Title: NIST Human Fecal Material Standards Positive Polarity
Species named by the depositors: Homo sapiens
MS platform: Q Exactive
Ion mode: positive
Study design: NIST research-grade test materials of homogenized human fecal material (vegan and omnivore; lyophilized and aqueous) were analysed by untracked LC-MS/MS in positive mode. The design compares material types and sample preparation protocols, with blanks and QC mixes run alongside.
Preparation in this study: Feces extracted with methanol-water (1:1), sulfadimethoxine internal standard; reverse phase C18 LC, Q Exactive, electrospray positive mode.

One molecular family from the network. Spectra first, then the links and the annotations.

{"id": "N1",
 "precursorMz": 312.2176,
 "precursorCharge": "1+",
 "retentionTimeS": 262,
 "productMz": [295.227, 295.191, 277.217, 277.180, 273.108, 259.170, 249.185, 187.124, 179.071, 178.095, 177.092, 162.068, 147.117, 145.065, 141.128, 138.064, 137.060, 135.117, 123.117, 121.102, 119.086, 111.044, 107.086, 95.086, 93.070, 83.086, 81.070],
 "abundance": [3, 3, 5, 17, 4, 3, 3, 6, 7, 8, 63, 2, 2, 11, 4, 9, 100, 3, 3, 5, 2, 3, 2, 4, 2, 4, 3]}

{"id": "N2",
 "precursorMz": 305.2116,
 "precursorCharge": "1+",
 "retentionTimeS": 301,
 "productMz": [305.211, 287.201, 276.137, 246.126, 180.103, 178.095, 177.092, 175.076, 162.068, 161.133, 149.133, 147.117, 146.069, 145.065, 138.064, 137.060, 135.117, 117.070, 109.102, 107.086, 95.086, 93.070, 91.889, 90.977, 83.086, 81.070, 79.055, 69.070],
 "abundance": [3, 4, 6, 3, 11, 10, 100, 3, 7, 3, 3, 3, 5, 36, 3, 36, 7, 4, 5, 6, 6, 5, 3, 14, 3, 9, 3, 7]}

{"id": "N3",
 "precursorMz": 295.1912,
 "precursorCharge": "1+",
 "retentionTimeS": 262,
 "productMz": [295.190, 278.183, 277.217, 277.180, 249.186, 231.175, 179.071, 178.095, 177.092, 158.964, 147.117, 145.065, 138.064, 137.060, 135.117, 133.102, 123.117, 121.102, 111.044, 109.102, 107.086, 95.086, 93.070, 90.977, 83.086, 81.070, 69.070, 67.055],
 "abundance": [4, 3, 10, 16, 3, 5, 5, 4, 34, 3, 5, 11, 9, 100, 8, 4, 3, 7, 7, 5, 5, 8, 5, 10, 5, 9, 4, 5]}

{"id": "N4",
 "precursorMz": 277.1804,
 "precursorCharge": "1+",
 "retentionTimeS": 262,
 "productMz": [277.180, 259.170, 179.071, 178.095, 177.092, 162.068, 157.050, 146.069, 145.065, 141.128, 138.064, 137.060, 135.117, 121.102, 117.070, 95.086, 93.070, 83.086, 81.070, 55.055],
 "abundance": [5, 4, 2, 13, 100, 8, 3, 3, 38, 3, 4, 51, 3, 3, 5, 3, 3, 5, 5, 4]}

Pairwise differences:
N1 - N3: 17.026 (+H3N)
N1 - N4: 35.037 (+H5NO)
N2 - N4: 28.031 (+C2H4)

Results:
N1: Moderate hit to 6-Gingerol, CCCCCC(O)CC(=O)CCc1ccc(O)c(OC)c1; C17H26O4 as [M+NH4]+. The formula is firmer than the structure. (Benzenoids / Phenols)
N3: Tentative: 6-Gingerol (C17H26O4, [M+H]+), CCCCCC(O)CC(=O)CCc1ccc(O)c(OC)c1, or a close isomer. Belongs to Phenols.
N4: Ion formula C17H25O3+; adduct and structure open.
N2: Ion formula C19H29O3+; adduct and structure open.
